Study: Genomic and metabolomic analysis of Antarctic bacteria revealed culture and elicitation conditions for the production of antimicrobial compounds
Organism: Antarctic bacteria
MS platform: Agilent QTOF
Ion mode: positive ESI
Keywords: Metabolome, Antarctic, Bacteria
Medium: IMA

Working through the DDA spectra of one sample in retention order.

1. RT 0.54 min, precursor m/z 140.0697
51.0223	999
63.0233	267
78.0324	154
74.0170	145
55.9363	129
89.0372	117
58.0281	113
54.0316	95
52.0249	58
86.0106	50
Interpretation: Likely formula C7H9NO2 ([M+H]+, ion C7H10NO2+). Confidence 0.98.
Possible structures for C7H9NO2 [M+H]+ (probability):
- Gabaculine, NC1C=CC=C(C(=O)O)C1 29%
- 2-(Hydroxymethyl)-6-methylpyridin-3-ol, Cc1ccc(O)c(CO)n1 7%
- (4-methyl-1-oxidopyridin-1-ium-3-yl)methanol, Cc1cc[n+]([O-])cc1CO 4%
- other 60%
Annotated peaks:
- 51.0223 C4H3+ (loss of C3H7NO2)
- 58.0281 C2H4NO+ (loss of C5H6O)
- 63.0233 C5H3+ (loss of C2H7NO2)
- 78.0324 C5H4N+ (loss of C2H6O2)

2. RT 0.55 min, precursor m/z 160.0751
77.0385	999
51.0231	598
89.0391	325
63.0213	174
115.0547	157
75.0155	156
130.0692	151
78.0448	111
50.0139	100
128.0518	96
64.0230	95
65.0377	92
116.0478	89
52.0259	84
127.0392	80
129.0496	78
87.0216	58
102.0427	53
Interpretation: The ion is C10H10NO+. Confidence 1.00.
Annotated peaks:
- 51.0231 C4H3+
- 63.0213 C5H3+ (loss of C5H7NO)
- 65.0377 C5H5+ (loss of C5H5NO)
- 77.0385 C6H5+ (loss of C4H5NO)
- 89.0391 C7H5+ (loss of C3H5NO)
- 115.0547 C9H7+ (loss of CH3NO)
- 116.0478 C8H6N+ (loss of C2H4O)

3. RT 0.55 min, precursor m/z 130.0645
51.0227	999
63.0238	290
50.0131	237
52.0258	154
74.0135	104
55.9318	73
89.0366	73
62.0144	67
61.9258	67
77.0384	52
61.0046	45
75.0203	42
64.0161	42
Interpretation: The ion is C9H8N+. Class: Quinolines and derivatives. Confidence 0.99.
Annotated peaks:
- 51.0227 C4H3+ (loss of C5H5N)
- 63.0238 C5H3+ (loss of C4H5N)
- 77.0384 C6H5+ (loss of C3H3N)

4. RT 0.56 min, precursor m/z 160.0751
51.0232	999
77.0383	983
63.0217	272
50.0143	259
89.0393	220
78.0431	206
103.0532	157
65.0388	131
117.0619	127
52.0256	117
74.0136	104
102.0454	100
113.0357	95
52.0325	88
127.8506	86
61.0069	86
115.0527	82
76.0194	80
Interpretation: The ion is C10H10NO+. Confidence 1.00.
Annotated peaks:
- 51.0232 C4H3+
- 63.0217 C5H3+ (loss of C5H7NO)
- 65.0388 C5H5+ (loss of C5H5NO)
- 77.0383 C6H5+ (loss of C4H5NO)
- 89.0393 C7H5+ (loss of C3H5NO)
- 103.0532 C8H7+ (loss of C2H3NO)
- 115.0527 C9H7+ (loss of CH3NO)

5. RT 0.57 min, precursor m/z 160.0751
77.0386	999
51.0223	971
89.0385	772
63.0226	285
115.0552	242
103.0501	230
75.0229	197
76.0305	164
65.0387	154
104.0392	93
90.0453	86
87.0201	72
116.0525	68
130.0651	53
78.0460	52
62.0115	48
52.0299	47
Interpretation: The ion is C10H10NO+. Confidence 1.00.
Annotated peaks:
- 51.0223 C4H3+
- 63.0226 C5H3+ (loss of C5H7NO)
- 65.0387 C5H5+ (loss of C5H5NO)
- 77.0386 C6H5+ (loss of C4H5NO)
- 89.0385 C7H5+ (loss of C3H5NO)
- 115.0552 C9H7+ (loss of CH3NO)
- 130.0651 C9H8N+ (loss of CH2O)

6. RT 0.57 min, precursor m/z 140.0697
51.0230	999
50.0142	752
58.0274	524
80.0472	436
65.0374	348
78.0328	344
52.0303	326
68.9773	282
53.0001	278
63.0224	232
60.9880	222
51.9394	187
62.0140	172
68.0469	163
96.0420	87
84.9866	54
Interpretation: Likely formula C7H9NO2 ([M+H]+, ion C7H10NO2+). Confidence 0.98.
Annotated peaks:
- 51.0230 C4H3+ (loss of C3H7NO2)
- 58.0274 C2H4NO+ (loss of C5H6O)
- 63.0224 C5H3+ (loss of C2H7NO2)
- 65.0374 C5H5+ (loss of C2H5NO2)
- 78.0328 C5H4N+ (loss of C2H6O2)

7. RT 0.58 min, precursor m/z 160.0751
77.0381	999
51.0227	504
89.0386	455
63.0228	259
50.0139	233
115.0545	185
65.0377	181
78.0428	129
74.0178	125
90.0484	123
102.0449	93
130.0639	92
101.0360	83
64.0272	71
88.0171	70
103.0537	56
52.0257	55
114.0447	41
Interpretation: The ion is C10H10NO+. Confidence 1.00.
Annotated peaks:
- 51.0227 C4H3+
- 63.0228 C5H3+ (loss of C5H7NO)
- 65.0377 C5H5+ (loss of C5H5NO)
- 77.0381 C6H5+ (loss of C4H5NO)
- 89.0386 C7H5+ (loss of C3H5NO)
- 103.0537 C8H7+ (loss of C2H3NO)
- 115.0545 C9H7+ (loss of CH3NO)
- 130.0639 C9H8N+ (loss of CH2O)

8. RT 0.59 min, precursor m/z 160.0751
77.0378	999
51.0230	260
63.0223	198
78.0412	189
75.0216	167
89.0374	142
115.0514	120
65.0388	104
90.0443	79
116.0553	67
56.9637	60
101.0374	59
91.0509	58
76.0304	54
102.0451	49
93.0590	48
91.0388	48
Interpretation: The ion is C10H10NO+. Confidence 1.00.
Annotated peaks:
- 51.0230 C4H3+
- 63.0223 C5H3+ (loss of C5H7NO)
- 65.0388 C5H5+ (loss of C5H5NO)
- 77.0378 C6H5+ (loss of C4H5NO)
- 89.0374 C7H5+ (loss of C3H5NO)
- 101.0374 C8H5+ (loss of C2H5NO)

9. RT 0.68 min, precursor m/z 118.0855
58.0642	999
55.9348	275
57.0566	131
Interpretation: The ion is C5H12NO2+. Class: Carboxylic acids and derivatives. Confidence 1.00.
Annotated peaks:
- 58.0642 C3H8N+ (loss of C2H4O2)

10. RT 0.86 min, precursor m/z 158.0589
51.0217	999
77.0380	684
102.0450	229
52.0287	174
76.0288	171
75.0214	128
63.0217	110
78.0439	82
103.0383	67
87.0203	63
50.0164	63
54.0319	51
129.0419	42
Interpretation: The ion is C10H8NO+. Confidence 0.92.
Annotated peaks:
- 51.0217 C4H3+
- 63.0217 C5H3+ (loss of C5H5NO)
- 77.0380 C6H5+ (loss of C4H3NO)

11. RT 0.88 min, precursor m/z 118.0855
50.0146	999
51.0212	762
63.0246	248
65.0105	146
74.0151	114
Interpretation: The ion is C5H12NO2+. Confidence 0.92.
Annotated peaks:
- 51.0212 C4H3+ (loss of CH9NO2)

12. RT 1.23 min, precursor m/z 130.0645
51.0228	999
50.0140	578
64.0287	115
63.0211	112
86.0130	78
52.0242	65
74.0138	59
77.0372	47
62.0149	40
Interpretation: [M+H]+, C9H7N, c1ccc2ncccc2c1, Quinoline [level 2]. (Organoheterocyclic compounds / Quinolines and derivatives).
Annotated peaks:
- 51.0228 C4H3+ (loss of C5H5N)
- 77.0372 C6H5+ phenyl

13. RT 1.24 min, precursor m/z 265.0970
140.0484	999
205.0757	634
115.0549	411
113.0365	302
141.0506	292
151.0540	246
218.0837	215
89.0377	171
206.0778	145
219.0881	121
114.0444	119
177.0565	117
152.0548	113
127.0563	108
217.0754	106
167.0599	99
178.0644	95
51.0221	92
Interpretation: Likely formula C16H12N2O2 ([M+H]+, ion C16H13N2O2+). Confidence 0.96.
Possible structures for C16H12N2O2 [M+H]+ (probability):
- Perlolyrine, OCc1ccc(-c2nccc3c2[nH]c2ccccc23)o1 21%
- 2-(1H-indolizino[8,7-b]indol-2-yl)acetic acid, O=C(O)CC1=Cn2ccc3c4ccccc4nc-3c2C1 7%
- [2-(9H-pyrido[3,4-b]indol-1-yl)furan-3-yl]methanol, OCc1ccoc1-c1nccc2c1[nH]c1ccccc12 3%
- other 69%
Annotated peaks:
- 51.0221 C4H3+
- 89.0377 C7H5+
- 115.0549 C9H7+
- 140.0484 C10H6N+
- 151.0540 C12H7+
- 167.0599 C11H7N2+ (loss of C5H6O2)
- 178.0644 C13H8N+ (loss of C3H5NO2)
- 205.0757 C14H9N2+ (loss of C2H4O2)
- 217.0754 C15H9N2+ (loss of CH4O2)

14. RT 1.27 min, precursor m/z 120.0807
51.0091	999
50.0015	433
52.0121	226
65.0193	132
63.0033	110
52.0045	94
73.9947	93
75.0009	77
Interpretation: The ion is C8H10N+. Confidence 0.99.
Annotated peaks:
- 50.0015 C3N+ (loss of C5H10)

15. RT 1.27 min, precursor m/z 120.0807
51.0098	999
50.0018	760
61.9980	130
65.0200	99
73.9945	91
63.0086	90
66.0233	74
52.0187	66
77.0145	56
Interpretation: The ion is C8H10N+. Confidence 0.99.
Annotated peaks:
- 50.0018 C3N+ (loss of C5H10)
- 52.0187 C3H2N+ (loss of C5H8)

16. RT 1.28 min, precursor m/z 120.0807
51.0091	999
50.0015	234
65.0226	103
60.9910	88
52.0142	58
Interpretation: The ion is C8H10N+. Confidence 0.99.
Annotated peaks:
- 50.0015 C3N+ (loss of C5H10)

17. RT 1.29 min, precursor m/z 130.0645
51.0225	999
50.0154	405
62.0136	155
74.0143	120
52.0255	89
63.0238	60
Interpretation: [M+H]+, C9H7N, c1ccc2ncccc2c1, Quinoline [level 2]. (Organoheterocyclic compounds / Quinolines and derivatives).
Annotated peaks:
- 51.0225 C4H3+ (loss of C5H5N)
- 63.0238 C5H3+ (loss of C4H5N)

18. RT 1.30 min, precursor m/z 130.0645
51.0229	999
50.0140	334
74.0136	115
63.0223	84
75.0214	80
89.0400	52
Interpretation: Level 2: Quinoline | C9H7N | [M+H]+ | c1ccc2ncccc2c1.
Annotated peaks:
- 51.0229 C4H3+ (loss of C5H5N)
- 63.0223 C5H3+ (loss of C4H5N)

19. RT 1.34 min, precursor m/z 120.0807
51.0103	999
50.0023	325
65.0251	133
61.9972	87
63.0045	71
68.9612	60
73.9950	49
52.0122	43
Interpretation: The ion is C8H10N+. Confidence 0.99.
Annotated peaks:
- 50.0023 C3N+ (loss of C5H10)

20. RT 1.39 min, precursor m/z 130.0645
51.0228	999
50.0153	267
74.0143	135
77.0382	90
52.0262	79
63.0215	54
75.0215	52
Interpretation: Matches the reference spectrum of Quinoline. Formula C9H7N, ion [M+H]+, structure c1ccc2ncccc2c1. Compound class: Organoheterocyclic compounds / Quinolines and derivatives.
Annotated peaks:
- 51.0228 C4H3+ (loss of C5H5N)
- 63.0215 C5H3+ (loss of C4H5N)
- 77.0382 C6H5+ phenyl

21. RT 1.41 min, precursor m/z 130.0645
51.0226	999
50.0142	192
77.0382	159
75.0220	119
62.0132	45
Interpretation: Quinoline, C9H7N, [M+H]+, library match (level 2). SMILES c1ccc2ncccc2c1.
Annotated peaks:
- 51.0226 C4H3+ (loss of C5H5N)
- 77.0382 C6H5+ phenyl

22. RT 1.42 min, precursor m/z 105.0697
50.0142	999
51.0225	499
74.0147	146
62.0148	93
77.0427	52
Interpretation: The ion is C8H9+. Confidence 1.00.
Annotated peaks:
- 51.0225 C4H3+ (loss of C4H6)

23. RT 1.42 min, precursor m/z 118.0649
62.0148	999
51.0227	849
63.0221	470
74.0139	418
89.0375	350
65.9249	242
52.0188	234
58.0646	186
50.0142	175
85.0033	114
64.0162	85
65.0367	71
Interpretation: The ion is C8H8N+. Confidence 1.00.
Annotated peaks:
- 51.0227 C4H3+ (loss of C4H5N)
- 52.0188 C3H2N+ (loss of C5H6)
- 63.0221 C5H3+ (loss of C3H5N)
- 89.0375 C7H5+ (loss of CH3N)

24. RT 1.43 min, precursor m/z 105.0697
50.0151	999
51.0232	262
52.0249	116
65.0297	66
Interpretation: The ion is C8H9+. Confidence 1.00.
Annotated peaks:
- 51.0232 C4H3+ (loss of C4H6)

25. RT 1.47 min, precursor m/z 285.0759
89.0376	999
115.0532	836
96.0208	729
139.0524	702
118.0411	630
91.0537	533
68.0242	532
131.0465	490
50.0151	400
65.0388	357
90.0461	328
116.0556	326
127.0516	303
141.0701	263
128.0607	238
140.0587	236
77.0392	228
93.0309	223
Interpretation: Likely formula C16H12O5 ([M+H]+, ion C16H13O5+). Confidence 0.97.
Possible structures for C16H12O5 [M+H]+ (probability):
- Glycitein, COc1cc2c(=O)c(-c3ccc(O)cc3)coc2cc1O 27%
- other 73%
Annotated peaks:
- 65.0388 C5H5+
- 77.0392 C6H5+
- 89.0376 C7H5+
- 91.0537 C7H7+
- 115.0532 C9H7+
- 139.0524 C11H7+
- 141.0701 C11H9+

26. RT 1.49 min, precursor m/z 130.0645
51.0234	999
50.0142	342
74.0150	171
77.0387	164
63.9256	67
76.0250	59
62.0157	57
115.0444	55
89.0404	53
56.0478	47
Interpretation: Level 2: Quinoline | C9H7N | [M+H]+ | c1ccc2ncccc2c1. Belongs to Quinolines and derivatives.
Annotated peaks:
- 51.0234 C4H3+ (loss of C5H5N)
- 77.0387 C6H5+ phenyl

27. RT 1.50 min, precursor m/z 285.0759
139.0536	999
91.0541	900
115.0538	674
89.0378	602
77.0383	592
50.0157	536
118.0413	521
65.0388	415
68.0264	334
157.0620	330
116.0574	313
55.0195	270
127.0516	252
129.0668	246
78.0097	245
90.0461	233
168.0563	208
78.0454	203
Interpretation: Likely formula C16H12O5 ([M+H]+, ion C16H13O5+). Confidence 0.96.
Possible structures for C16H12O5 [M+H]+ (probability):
- Glycitein, COc1cc2c(=O)c(-c3ccc(O)cc3)coc2cc1O 26%
- other 74%
Annotated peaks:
- 65.0388 C5H5+
- 77.0383 C6H5+
- 89.0378 C7H5+
- 91.0541 C7H7+
- 115.0538 C9H7+
- 139.0536 C11H7+

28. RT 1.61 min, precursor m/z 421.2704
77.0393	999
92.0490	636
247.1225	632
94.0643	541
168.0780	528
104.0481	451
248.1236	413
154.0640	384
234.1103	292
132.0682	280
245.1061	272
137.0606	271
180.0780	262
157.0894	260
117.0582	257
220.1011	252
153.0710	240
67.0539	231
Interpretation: No confident match or formula.

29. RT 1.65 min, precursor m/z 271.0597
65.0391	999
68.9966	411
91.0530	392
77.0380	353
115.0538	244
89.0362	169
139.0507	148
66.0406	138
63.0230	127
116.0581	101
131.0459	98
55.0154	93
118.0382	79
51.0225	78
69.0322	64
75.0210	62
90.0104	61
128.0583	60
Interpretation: The ion is C15H11O5+. Confidence 1.00.
Annotated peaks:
- 51.0225 C4H3+
- 63.0230 C5H3+
- 65.0391 C5H5+
- 68.9966 C3HO2+
- 69.0322 C4H5O+
- 77.0380 C6H5+
- 91.0530 C7H7+
- 115.0538 C9H7+
